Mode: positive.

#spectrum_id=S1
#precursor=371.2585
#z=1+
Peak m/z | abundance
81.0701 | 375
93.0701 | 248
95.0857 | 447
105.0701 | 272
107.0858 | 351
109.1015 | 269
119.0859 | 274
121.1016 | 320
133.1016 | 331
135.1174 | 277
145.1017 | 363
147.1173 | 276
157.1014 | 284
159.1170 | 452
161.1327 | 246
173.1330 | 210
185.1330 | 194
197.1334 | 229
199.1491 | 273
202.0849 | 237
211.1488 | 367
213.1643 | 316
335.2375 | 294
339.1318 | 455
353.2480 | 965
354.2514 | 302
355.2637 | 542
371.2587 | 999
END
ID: Ion formula C24H35O3+; adduct and structure open. Likely class: Steroids and steroid derivatives. May be an in-source fragment. Estimated probability 1.00. Elutes at 3.5 min.
Assigned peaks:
81.0701 C6H9+
93.0701 C7H9+
95.0857 C7H11+
105.0701 C8H9+
107.0858 C8H11+
109.1015 C8H13+
119.0859 C9H11+
121.1016 C9H13+
133.1016 C10H13+
135.1174 C10H15+
145.1017 C11H13+
147.1173 C11H15+
157.1014 C12H13+
159.1170 C12H15+
161.1327 C12H17+
173.1330 C13H17+
185.1330 C14H17+
197.1334 C15H17+
199.1491 C15H19+
211.1488 C16H19+
213.1643 C16H21+
335.2375 C24H31O+ (loss of 2 H2O)
353.2480 C24H33O2+ (loss of H2O)
371.2587 C24H35O3+ (precursor)

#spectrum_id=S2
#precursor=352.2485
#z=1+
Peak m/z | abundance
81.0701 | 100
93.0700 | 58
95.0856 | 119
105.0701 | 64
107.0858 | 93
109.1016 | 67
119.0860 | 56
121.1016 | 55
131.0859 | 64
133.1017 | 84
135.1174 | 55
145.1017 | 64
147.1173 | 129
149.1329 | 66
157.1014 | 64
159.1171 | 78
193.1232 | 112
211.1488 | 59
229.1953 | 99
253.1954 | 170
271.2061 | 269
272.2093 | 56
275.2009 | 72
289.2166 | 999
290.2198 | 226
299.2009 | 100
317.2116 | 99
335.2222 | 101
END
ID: Likely formula C20H30O4 ([M+NH4]+, ion C20H34NO4+). Estimated probability 0.98. Elutes at 3.7 min.
Assigned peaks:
81.0701 C6H9+
93.0700 C7H9+
95.0856 C7H11+
105.0701 C8H9+
107.0858 C8H11+
109.1016 C8H13+
119.0860 C9H11+
121.1016 C9H13+
131.0859 C10H11+
133.1017 C10H13+
135.1174 C10H15+
145.1017 C11H13+
147.1173 C11H15+
149.1329 C11H17+
157.1014 C12H13+
159.1171 C12H15+
193.1232 C12H17O2+
229.1953 C17H25+
253.1954 C19H25+ (loss of CH9NO4)
271.2061 C19H27O+ (loss of CH7NO3)
275.2009 C18H27O2+ (loss of C2H7NO2)
289.2166 C19H29O2+ (loss of CH5NO2)
299.2009 C20H27O2+ (loss of 2 H2O + NH3)
317.2116 C20H29O3+ (loss of H2O + NH3)
335.2222 C20H31O4+ (loss of NH3)

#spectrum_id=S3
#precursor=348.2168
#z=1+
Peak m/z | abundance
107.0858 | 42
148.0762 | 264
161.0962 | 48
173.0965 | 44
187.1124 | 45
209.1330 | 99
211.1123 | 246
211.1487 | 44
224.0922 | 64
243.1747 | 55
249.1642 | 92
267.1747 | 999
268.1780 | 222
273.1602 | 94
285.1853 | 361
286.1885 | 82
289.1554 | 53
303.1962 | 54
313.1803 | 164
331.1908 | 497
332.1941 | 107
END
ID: Ion formula C20H30NO4+; adduct and structure open. Estimated probability 0.99. Elutes at 3.2 min.
Assigned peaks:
107.0858 C8H11+
161.0962 C11H13O+
173.0965 C12H13O+
187.1124 C13H15O+
211.1487 C16H19+
224.0922 C11H14NO4+
243.1747 C17H23O+
249.1642 C19H21+ (loss of CH9NO4)
267.1747 C19H23O+ (loss of CH7NO3)
285.1853 C19H25O2+ (loss of CH5NO2)
303.1962 C19H27O3+ (loss of CH3NO)
313.1803 C20H25O3+ (loss of H2O + NH3)
331.1908 C20H27O4+ (loss of NH3)

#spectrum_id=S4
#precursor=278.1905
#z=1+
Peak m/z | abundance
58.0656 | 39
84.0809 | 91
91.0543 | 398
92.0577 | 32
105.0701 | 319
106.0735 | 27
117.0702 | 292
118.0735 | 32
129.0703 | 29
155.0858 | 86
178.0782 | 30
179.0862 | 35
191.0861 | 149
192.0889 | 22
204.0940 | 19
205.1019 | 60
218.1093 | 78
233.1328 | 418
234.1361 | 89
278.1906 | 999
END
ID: Level 2: Amitriptyline | C20H23N | [M+H]+ | CN(C)CCC=C1c2ccccc2CCc2ccccc21. Compound class: Dibenzocycloheptenes. Elutes at 3.7 min.
Assigned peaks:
58.0656 C3H8N+ dimethyliminium
84.0809 C5H10N+
91.0543 C7H7+ benzyl/tropylium
105.0701 C8H9+
117.0702 C9H9+
129.0703 C10H9+
155.0858 C12H11+
179.0862 C14H11+ (loss of C6H13N)
191.0861 C15H11+ (loss of C5H13N)
205.1019 C16H13+ (loss of C4H11N)
218.1093 C17H14+•
233.1328 C18H17+ (loss of C2H7N)
278.1906 C20H24N+ (precursor)

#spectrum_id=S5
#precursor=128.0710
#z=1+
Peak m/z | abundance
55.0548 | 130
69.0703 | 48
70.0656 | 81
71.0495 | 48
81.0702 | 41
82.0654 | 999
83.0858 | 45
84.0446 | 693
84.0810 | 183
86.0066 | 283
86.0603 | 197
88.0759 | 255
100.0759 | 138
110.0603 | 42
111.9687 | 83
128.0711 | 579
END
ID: Ion formula C6H10NO2+; adduct and structure open. Likely class: Carboxylic acids and derivatives. Estimated probability 1.00. Elutes at 3.0 min.
Assigned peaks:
55.0548 C4H7+ (loss of C2H3NO2)
69.0703 C5H9+ (loss of CHNO2)
70.0656 C4H8N+ (loss of C2H2O2)
71.0495 C4H7O+ (loss of C2H3NO)
82.0654 C5H8N+ (loss of CH2O2)
84.0446 C4H6NO+ (loss of C2H4O)
84.0810 C5H10N+ (loss of CO2)
86.0603 C4H8NO+ (loss of C2H2O)
100.0759 C5H10NO+ (loss of CO)
110.0603 C6H8NO+ (loss of H2O)
128.0711 C6H10NO2+ (precursor)
Structure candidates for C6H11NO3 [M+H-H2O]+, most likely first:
Allysine, NC(CCCC=O)C(=O)O 0.07
5-oxo-norleucine, CC(=O)CCC(N)C(=O)O 0.04
4-amino-5-oxohexanoic acid, CC(=O)C(N)CCC(=O)O 0.04
other 0.85

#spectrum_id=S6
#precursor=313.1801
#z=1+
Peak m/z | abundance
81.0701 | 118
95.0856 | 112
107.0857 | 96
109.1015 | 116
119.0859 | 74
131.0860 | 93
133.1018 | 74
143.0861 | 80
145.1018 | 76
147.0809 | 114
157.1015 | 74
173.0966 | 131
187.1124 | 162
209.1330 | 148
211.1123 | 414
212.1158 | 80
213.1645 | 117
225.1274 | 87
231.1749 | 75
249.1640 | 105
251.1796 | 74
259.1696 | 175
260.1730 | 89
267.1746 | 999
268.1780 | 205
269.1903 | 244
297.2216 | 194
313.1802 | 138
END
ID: Ion formula C20H25O3+; adduct and structure open. Estimated probability 1.00. Elutes at 3.4 min.
Assigned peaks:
81.0701 C6H9+
95.0856 C7H11+
107.0857 C8H11+
109.1015 C8H13+
119.0859 C9H11+
131.0860 C10H11+
133.1018 C10H13+
143.0861 C11H11+
145.1018 C11H13+
147.0809 C10H11O+
157.1015 C12H13+
173.0966 C12H13O+
187.1124 C13H15O+
209.1330 C16H17+
211.1123 C15H15O+
213.1645 C16H21+
225.1274 C16H17O+ (loss of C4H8O2)
231.1749 C16H23O+ (loss of C4H2O2)
249.1640 C19H21+ (loss of CH2O2 + H2O)
251.1796 C19H23+ (loss of CH2O3)
259.1696 C17H23O2+ (loss of C3H2O)
267.1746 C19H23O+ (loss of CH2O2)
269.1903 C19H25O+ (loss of CO2)
313.1802 C20H25O3+ (precursor)

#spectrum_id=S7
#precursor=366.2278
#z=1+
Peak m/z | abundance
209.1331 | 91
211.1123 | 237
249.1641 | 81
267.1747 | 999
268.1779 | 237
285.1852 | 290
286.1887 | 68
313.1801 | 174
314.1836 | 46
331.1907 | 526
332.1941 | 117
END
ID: Likely formula C20H28O5 ([M+NH4]+, ion C20H32NO5+). Likely class: Prenol lipids. Estimated probability 0.95. Elutes at 3.4 min.
Assigned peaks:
249.1641 C19H21+
267.1747 C19H23O+ (loss of CH9NO4)
285.1852 C19H25O2+ (loss of CH7NO3)
313.1801 C20H25O3+ (loss of 2 H2O + NH3)
331.1907 C20H27O4+ (loss of H2O + NH3)

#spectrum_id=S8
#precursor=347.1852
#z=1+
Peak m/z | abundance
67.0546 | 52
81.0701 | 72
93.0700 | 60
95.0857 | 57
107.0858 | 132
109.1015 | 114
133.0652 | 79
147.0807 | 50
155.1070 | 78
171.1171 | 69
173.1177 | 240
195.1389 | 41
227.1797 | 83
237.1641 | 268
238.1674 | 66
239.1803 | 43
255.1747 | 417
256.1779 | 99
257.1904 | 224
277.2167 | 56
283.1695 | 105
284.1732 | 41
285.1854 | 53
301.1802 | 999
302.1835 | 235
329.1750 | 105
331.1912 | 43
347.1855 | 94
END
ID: Ion formula C20H27O5+; adduct and structure open. Estimated probability 1.00. Elutes at 3.8 min.
Assigned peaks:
67.0546 C5H7+
81.0701 C6H9+
93.0700 C7H9+
95.0857 C7H11+
107.0858 C8H11+
109.1015 C8H13+
133.0652 C9H9O+
147.0807 C10H11O+
155.1070 C9H15O2+
171.1171 C13H15+
173.1177 C9H17O3+
195.1389 C12H19O2+
227.1797 C17H23+
237.1641 C18H21+
239.1803 C18H23+
255.1747 C18H23O+ (loss of C2H4O4)
257.1904 C18H25O+ (loss of C2H2O4)
283.1695 C19H23O2+ (loss of CH2O2 + H2O)
285.1854 C19H25O2+ (loss of CH2O3)
301.1802 C19H25O3+ (loss of CH2O2)
329.1750 C20H25O4+ (loss of H2O)
347.1855 C20H27O5+ (precursor)

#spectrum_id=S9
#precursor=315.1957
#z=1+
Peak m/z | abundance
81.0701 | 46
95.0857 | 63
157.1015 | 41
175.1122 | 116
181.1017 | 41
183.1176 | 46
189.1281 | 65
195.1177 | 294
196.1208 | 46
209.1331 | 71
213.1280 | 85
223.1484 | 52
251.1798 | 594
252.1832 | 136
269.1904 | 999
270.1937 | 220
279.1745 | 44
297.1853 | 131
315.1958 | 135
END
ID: Ion formula C20H27O3+; adduct and structure open. Likely class: Prenol lipids. Estimated probability 1.00. Elutes at 3.9 min.
Assigned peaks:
81.0701 C6H9+
95.0857 C7H11+
157.1015 C12H13+
175.1122 C12H15O+
181.1017 C14H13+
183.1176 C14H15+
189.1281 C13H17O+
195.1177 C15H15+
209.1331 C16H17+
213.1280 C15H17O+
223.1484 C17H19+ (loss of C3H8O3)
251.1798 C19H23+ (loss of CH2O2 + H2O)
269.1904 C19H25O+ (loss of CH2O2)
279.1745 C20H23O+ (loss of 2 H2O)
297.1853 C20H25O2+ (loss of H2O)
315.1958 C20H27O3+ (precursor)

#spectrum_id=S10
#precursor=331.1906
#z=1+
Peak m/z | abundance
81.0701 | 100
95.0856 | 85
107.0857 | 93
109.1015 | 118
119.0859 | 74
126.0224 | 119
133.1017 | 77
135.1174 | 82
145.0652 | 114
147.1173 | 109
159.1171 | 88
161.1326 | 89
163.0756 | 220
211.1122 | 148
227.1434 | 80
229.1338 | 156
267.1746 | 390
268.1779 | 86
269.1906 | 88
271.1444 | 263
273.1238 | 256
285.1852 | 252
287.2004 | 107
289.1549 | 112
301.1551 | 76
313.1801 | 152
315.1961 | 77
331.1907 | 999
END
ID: Ion formula C20H27O4+; adduct and structure open. Estimated probability 0.99. Elutes at 3.6 min.
Assigned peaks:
81.0701 C6H9+
95.0856 C7H11+
107.0857 C8H11+
109.1015 C8H13+
119.0859 C9H11+
133.1017 C10H13+
135.1174 C10H15+
145.0652 C10H9O+
147.1173 C11H15+
159.1171 C12H15+
161.1326 C12H17+
163.0756 C10H11O2+
211.1122 C15H15O+
227.1434 C16H19O+
267.1746 C19H23O+ (loss of CH2O2 + H2O)
269.1906 C19H25O+ (loss of CH2O3)
285.1852 C19H25O2+ (loss of CH2O2)
287.2004 C19H27O2+ (loss of CO2)
313.1801 C20H25O3+ (loss of H2O)
331.1907 C20H27O4+ (precursor)
Structure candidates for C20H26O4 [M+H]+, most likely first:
CC1=C2C=C3CCC4C(C)(C)C(O)C(=O)CC4(C)C3CC2OC1=O 0.10
other 0.90

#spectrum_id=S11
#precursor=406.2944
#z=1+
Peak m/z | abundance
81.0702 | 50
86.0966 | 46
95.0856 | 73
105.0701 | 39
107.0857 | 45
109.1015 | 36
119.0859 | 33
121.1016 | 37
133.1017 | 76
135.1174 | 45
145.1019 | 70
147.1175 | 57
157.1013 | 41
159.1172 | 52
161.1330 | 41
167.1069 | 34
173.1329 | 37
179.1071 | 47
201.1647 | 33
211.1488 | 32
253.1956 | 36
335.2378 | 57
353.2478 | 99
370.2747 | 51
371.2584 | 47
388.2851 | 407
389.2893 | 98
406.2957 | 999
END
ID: Best ion formula, uncertain: C24H40NO4+. Estimated probability 0.82. Elutes at 3.2 min.
Assigned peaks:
81.0702 C6H9+
86.0966 C5H12N+
95.0856 C7H11+
105.0701 C8H9+
107.0857 C8H11+
109.1015 C8H13+
119.0859 C9H11+
121.1016 C9H13+
133.1017 C10H13+
135.1174 C10H15+
145.1019 C11H13+
147.1175 C11H15+
157.1013 C12H13+
159.1172 C12H15+
161.1330 C12H17+
167.1069 C10H15O2+
173.1329 C13H17+
179.1071 C11H15O2+
201.1647 C15H21+
211.1488 C16H19+
335.2378 C24H31O+ (loss of H9NO3)
353.2478 C24H33O2+ (loss of 2 H2O + NH3)
370.2747 C24H36NO2+ (loss of 2 H2O)
371.2584 C24H35O3+ (loss of H2O + NH3)
388.2851 C24H38NO3+ (loss of H2O)
406.2957 C24H40NO4+ (precursor)

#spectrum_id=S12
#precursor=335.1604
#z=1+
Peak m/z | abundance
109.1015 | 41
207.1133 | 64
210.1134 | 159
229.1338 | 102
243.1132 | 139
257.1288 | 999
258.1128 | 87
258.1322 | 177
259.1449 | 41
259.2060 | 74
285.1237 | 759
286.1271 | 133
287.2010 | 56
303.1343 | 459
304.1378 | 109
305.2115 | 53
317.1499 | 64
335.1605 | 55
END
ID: Likely formula C17H22N2O5 ([M+H]+, ion C17H23N2O5+). Estimated probability 0.97. Elutes at 3.1 min.
Assigned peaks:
109.1015 C8H13+
207.1133 C11H15N2O2+
210.1134 C11H16NO3+
229.1338 C14H17N2O+
243.1132 C14H15N2O2+ (loss of C3H8O3)
257.1288 C15H17N2O2+ (loss of C2H6O3)
258.1128 C15H16NO3+ (loss of C2H7NO2)
259.1449 C15H19N2O2+ (loss of C2H4O3)
285.1237 C16H17N2O3+ (loss of CH6O2)
303.1343 C16H19N2O4+ (loss of CH4O)
317.1499 C17H21N2O4+ (loss of H2O)
335.1605 C17H23N2O5+ (precursor)

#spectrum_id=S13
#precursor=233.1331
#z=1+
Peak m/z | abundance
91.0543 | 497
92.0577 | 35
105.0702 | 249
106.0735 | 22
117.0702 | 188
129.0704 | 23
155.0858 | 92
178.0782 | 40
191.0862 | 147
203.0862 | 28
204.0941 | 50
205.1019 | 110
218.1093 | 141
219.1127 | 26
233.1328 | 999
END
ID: Ion formula C18H17+; adduct and structure open. Estimated probability 1.00. Elutes at 3.7 min.
Assigned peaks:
91.0543 C7H7+
105.0702 C8H9+
117.0702 C9H9+
129.0704 C10H9+
155.0858 C12H11+ (loss of C6H6)
191.0862 C15H11+ (loss of C3H6)
203.0862 C16H11+ (loss of C2H6)
204.0941 C16H12+•
205.1019 C16H13+ (loss of C2H4)
218.1093 C17H14+•
233.1328 C18H17+ (precursor)

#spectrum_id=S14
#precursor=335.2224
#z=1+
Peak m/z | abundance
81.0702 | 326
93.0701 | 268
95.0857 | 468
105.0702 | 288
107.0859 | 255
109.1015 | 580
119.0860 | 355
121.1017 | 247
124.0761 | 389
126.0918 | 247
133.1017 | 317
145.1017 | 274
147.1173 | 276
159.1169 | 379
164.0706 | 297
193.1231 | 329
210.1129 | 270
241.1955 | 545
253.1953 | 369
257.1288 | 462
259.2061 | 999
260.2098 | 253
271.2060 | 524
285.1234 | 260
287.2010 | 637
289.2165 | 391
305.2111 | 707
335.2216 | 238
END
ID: Ion formula C20H31O4+; adduct and structure open. Estimated probability 1.00. Elutes at 3.4 min.
Assigned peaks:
81.0702 C6H9+
93.0701 C7H9+
95.0857 C7H11+
105.0702 C8H9+
107.0859 C8H11+
109.1015 C8H13+
119.0860 C9H11+
121.1017 C9H13+
133.1017 C10H13+
145.1017 C11H13+
147.1173 C11H15+
159.1169 C12H15+
193.1231 C12H17O2+
241.1955 C18H25+ (loss of C2H6O4)
253.1953 C19H25+ (loss of CH6O4)
259.2061 C18H27O+ (loss of C2H4O3)
271.2060 C19H27O+ (loss of CH2O2 + H2O)
287.2010 C19H27O2+ (loss of CH4O2)
289.2165 C19H29O2+ (loss of CH2O2)
305.2111 C19H29O3+ (loss of CH2O)
335.2216 C20H31O4+ (precursor)

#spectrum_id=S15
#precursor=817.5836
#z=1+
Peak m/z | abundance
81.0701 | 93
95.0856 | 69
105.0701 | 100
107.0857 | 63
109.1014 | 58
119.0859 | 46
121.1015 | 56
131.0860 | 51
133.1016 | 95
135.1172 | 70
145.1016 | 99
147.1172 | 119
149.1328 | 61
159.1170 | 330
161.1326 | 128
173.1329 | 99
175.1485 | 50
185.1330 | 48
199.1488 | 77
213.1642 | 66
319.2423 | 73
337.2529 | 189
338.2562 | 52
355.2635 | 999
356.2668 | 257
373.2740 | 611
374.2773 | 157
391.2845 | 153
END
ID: Ion formula C48H81O10+; adduct and structure open. Likely class: Steroids and steroid derivatives. Estimated probability 1.00. Elutes at 4.0 min.
Assigned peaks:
81.0701 C6H9+
95.0856 C7H11+
105.0701 C8H9+
107.0857 C8H11+
109.1014 C8H13+
119.0859 C9H11+
121.1015 C9H13+
131.0860 C10H11+
133.1016 C10H13+
135.1172 C10H15+
145.1016 C11H13+
147.1172 C11H15+
149.1328 C11H17+
159.1170 C12H15+
161.1326 C12H17+
173.1329 C13H17+
175.1485 C13H19+
185.1330 C14H17+
199.1488 C15H19+
213.1642 C16H21+
319.2423 C24H31+
337.2529 C24H33O+
355.2635 C24H35O2+
373.2740 C24H37O3+
391.2845 C24H39O4+
Structure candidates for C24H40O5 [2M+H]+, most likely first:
Muricholic acid, CC(CCC(=O)O)C1CCC2C3C(O)C(O)C4CC(O)CCC4(C)C3CCC12C 0.30
other 0.70

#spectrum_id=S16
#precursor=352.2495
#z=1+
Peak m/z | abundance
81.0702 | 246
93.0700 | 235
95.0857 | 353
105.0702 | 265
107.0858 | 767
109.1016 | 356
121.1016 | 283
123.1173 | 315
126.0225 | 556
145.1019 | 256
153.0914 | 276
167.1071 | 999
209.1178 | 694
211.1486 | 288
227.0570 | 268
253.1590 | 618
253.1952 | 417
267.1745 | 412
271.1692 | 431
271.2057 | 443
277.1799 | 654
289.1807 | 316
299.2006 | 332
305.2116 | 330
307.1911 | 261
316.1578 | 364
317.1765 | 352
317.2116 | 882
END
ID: Ion formula C20H34NO4+; adduct and structure open. Estimated probability 1.00. Elutes at 3.2 min.
Assigned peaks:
81.0702 C6H9+
93.0700 C7H9+
95.0857 C7H11+
105.0702 C8H9+
107.0858 C8H11+
109.1016 C8H13+
121.1016 C9H13+
123.1173 C9H15+
145.1019 C11H13+
153.0914 C9H13O2+
167.1071 C10H15O2+
209.1178 C12H17O3+
253.1590 C18H21O+ (loss of C2H13NO3)
253.1952 C19H25+ (loss of CH9NO4)
267.1745 C19H23O+ (loss of CH11NO3)
271.1692 C18H23O2+ (loss of C2H11NO2)
271.2057 C19H27O+ (loss of CH7NO3)
277.1799 C17H25O3+ (loss of C3H9NO)
289.1807 C18H25O3+ (loss of C2H9NO)
299.2006 C20H27O2+ (loss of 2 H2O + NH3)
305.2116 C19H29O3+ (loss of CH5NO)
307.1911 C18H27O4+ (loss of C2H7N)
317.2116 C20H29O3+ (loss of H2O + NH3)

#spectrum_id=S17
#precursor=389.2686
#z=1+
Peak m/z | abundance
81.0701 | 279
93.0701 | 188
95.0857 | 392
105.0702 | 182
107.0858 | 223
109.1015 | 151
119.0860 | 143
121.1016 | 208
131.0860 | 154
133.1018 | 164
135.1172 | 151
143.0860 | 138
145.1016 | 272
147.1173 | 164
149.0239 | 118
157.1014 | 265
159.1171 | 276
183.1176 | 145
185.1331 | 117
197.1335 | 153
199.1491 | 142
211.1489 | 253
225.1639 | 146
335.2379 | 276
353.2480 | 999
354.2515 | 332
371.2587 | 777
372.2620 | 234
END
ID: Ion formula C24H37O4+; adduct and structure open. Likely class: Steroids and steroid derivatives. Estimated probability 1.00. Elutes at 3.3 min.
Assigned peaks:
81.0701 C6H9+
93.0701 C7H9+
95.0857 C7H11+
105.0702 C8H9+
107.0858 C8H11+
109.1015 C8H13+
119.0860 C9H11+
121.1016 C9H13+
131.0860 C10H11+
133.1018 C10H13+
135.1172 C10H15+
143.0860 C11H11+
145.1016 C11H13+
147.1173 C11H15+
149.0239 C8H5O3+
157.1014 C12H13+
159.1171 C12H15+
183.1176 C14H15+
185.1331 C14H17+
197.1335 C15H17+
199.1491 C15H19+
211.1489 C16H19+
225.1639 C17H21+
335.2379 C24H31O+ (loss of 3 H2O)
353.2480 C24H33O2+ (loss of 2 H2O)
371.2587 C24H35O3+ (loss of H2O)

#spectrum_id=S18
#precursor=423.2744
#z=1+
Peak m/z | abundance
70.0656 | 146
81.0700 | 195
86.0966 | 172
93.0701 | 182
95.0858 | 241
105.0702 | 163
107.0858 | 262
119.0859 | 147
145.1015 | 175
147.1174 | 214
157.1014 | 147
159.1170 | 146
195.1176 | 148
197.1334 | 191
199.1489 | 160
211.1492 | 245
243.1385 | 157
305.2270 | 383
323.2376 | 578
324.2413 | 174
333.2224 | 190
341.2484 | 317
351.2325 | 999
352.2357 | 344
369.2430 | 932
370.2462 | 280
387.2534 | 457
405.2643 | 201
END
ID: Level 4: C24H39O6+. Elutes at 3.2 min.
Assigned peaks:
81.0700 C6H9+
93.0701 C7H9+
95.0858 C7H11+
105.0702 C8H9+
107.0858 C8H11+
119.0859 C9H11+
145.1015 C11H13+
147.1174 C11H15+
157.1014 C12H13+
159.1170 C12H15+
195.1176 C15H15+
197.1334 C15H17+
199.1489 C15H19+
211.1492 C16H19+
305.2270 C23H29+
323.2376 C23H31O+
333.2224 C24H29O+ (loss of H10O5)
341.2484 C23H33O2+ (loss of CH6O4)
351.2325 C24H31O2+ (loss of H8O4)
369.2430 C24H33O3+ (loss of 3 H2O)
387.2534 C24H35O4+ (loss of 2 H2O)
405.2643 C24H37O5+ (loss of H2O)

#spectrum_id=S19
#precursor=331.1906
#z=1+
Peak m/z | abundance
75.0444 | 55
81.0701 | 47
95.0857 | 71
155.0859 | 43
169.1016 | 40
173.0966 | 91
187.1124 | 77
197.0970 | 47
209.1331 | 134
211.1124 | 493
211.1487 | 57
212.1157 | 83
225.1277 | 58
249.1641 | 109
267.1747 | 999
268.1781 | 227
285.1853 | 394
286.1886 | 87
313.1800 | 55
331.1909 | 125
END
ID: Ion formula C20H27O4+; adduct and structure open. Likely class: Prenol lipids. Estimated probability 1.00. Elutes at 3.2 min.
Assigned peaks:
75.0444 C3H7O2+
81.0701 C6H9+
95.0857 C7H11+
155.0859 C12H11+
169.1016 C13H13+
173.0966 C12H13O+
187.1124 C13H15O+
197.0970 C14H13O+
209.1331 C16H17+
211.1124 C15H15O+
211.1487 C16H19+
225.1277 C16H17O+
249.1641 C19H21+ (loss of CH6O4)
267.1747 C19H23O+ (loss of CH2O2 + H2O)
285.1853 C19H25O2+ (loss of CH2O2)
313.1800 C20H25O3+ (loss of H2O)
331.1909 C20H27O4+ (precursor)

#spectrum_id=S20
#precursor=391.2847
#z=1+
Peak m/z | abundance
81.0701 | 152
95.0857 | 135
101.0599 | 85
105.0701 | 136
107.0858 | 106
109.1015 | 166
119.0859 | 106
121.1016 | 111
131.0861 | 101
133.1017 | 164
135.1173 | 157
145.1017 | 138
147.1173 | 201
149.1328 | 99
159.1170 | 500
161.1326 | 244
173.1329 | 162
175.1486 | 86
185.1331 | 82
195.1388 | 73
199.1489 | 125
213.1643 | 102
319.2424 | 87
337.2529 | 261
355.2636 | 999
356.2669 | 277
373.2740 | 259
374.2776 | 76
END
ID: Likely formula C24H38O4 ([M+H]+, ion C24H39O4+). Likely class: Steroids and steroid derivatives. Estimated probability 0.81. Elutes at 3.9 min.
Assigned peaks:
81.0701 C6H9+
95.0857 C7H11+
101.0599 C5H9O2+
105.0701 C8H9+
107.0858 C8H11+
109.1015 C8H13+
119.0859 C9H11+
121.1016 C9H13+
131.0861 C10H11+
133.1017 C10H13+
135.1173 C10H15+
145.1017 C11H13+
147.1173 C11H15+
149.1328 C11H17+
159.1170 C12H15+
161.1326 C12H17+
173.1329 C13H17+
175.1486 C13H19+
185.1331 C14H17+
195.1388 C12H19O2+
199.1489 C15H19+
213.1643 C16H21+
319.2424 C24H31+ (loss of H8O4)
337.2529 C24H33O+ (loss of 3 H2O)
355.2636 C24H35O2+ (loss of 2 H2O)
373.2740 C24H37O3+ (loss of H2O)
Structure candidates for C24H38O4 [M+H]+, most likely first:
3beta,6beta-Dihydroxychol-4-en-24-oic Acid, CC(CCC(=O)O)C1CCC2C3CC(O)C4=CC(O)CCC4(C)C3CCC12C 0.06
3beta,7beta-Dihydroxychol-5-en-24-oic Acid, CC(CCC(=O)O)C1CCC2C3C(O)C=C4CC(O)CCC4(C)C3CCC12C 0.06
other 0.88

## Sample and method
Species: Mus musculus
Instrument: Q-Exactive
Genotype: Apoe knockout
Material: feces
Project: ApoEKO IHC mousegut
MassIVE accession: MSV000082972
